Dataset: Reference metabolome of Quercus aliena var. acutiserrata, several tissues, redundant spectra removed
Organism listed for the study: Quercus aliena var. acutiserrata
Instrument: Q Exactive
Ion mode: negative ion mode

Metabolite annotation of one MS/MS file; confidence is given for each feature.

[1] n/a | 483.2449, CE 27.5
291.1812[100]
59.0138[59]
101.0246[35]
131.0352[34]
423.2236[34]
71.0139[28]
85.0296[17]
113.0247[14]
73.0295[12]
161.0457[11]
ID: C21H39O12-; most likely C19H36O10 as [M+CH3COO]-. No structure assigned. Class: Fatty Acyls. (p = 0.92).
Peaks:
  423.2236 C19H35O10- (loss of C2H4O2)
  291.1812 C14H27O6-
  161.0457 C6H9O5-
  131.0352 C5H7O4-
  113.0247 C5H5O3-
  101.0246 C4H5O3-
  85.0296 C4H5O2-
  73.0295 C3H5O2-
  71.0139 C3H3O2-
  59.0138 C2H3O2-
Structure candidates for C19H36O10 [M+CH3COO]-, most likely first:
  CCCCCCCCOC1OC(COC2OCC(O)C(O)C2O)C(O)C(O)C1O (10%)
  other (90%)

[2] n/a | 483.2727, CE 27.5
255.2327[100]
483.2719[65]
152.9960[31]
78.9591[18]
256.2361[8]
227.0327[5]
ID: [M-H]- of LPG 16:0, C22H45O9P (rule-based lipid annotation). The spectrum gives chain length, not branching or attachment site.
Peaks:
  483.2719 C22H44O9P- (precursor)
  255.2327 C16H31O2-
  227.0327 C6H12O7P-
  152.9960 C3H6O5P-
  78.9591 O3P-

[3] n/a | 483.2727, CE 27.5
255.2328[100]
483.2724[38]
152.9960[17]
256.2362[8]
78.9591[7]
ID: [M-H]- of LPG 16:0, C22H45O9P (rule-based lipid annotation).
Peaks:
  483.2724 C22H44O9P- (precursor)
  255.2328 C16H31O2-
  152.9960 C3H6O5P-
  78.9591 O3P-

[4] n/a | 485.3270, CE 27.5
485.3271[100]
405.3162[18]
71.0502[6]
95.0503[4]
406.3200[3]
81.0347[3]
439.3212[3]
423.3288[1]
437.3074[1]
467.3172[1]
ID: Composition C30H45O5-; not identified further. Class: Prenol lipids. (p = 1.00).
Peaks:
  485.3271 C30H45O5- (precursor)
  467.3172 C30H43O4- (loss of H2O)
  439.3212 C29H43O3- (loss of CH2O2)
  437.3074 C29H41O3- (loss of CH4O2)
  405.3162 C29H41O- (loss of CH4O4)
  95.0503 C6H7O-
  81.0347 C5H5O-
  71.0502 C4H7O-

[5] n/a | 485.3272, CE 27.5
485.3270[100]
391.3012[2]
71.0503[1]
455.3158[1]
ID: Composition C30H45O5-; not identified further. (p = 1.00).
Peaks:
  485.3270 C30H45O5- (precursor)
  455.3158 C29H43O4- (loss of CH2O)
  391.3012 C28H39O- (loss of C2H6O4)
  71.0503 C4H7O-

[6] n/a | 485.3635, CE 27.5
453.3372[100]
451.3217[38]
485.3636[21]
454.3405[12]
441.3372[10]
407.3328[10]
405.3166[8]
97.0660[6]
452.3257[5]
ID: C31H49O4-; most likely C31H50O4 as [M-H]-. No structure assigned. Class: Prenol lipids. (p = 0.99).
Peaks:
  485.3636 C31H49O4- (precursor)
  453.3372 C30H45O3- (loss of CH4O)
  451.3217 C30H43O3- (loss of CH6O)
  441.3372 C29H45O3- (loss of C2H4O)
  407.3328 C29H43O- (loss of C2H6O3)
  405.3166 C29H41O- (loss of C2H8O3)
  97.0660 C6H9O-

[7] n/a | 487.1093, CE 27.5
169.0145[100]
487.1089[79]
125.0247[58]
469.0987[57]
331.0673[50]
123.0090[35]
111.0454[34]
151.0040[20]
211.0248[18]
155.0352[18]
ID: C20H23O14-; most likely C20H24O14 as [M-H]-. No structure assigned. (p = 0.99).
Peaks:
  487.1089 C20H23O14- (precursor)
  469.0987 C20H21O13- (loss of H2O)
  331.0673 C13H15O10-
  211.0248 C9H7O6-
  169.0145 C7H5O5-
  155.0352 C7H7O4-
  125.0247 C6H5O3-
  111.0454 C6H7O2-

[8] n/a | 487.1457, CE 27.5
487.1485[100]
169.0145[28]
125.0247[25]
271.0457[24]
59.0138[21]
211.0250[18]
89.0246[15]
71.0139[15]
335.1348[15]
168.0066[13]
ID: Composition C21H27O13-; not identified further. (p = 0.99).
Peaks:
  487.1485 C21H27O13- (precursor)
  335.1348 C14H23O9-
  271.0457 C11H11O8-
  211.0250 C9H7O6-
  169.0145 C7H5O5-
  168.0066 C7H4O5-•
  125.0247 C6H5O3-
  89.0246 C3H5O3-
  71.0139 C3H3O2-
  59.0138 C2H3O2-
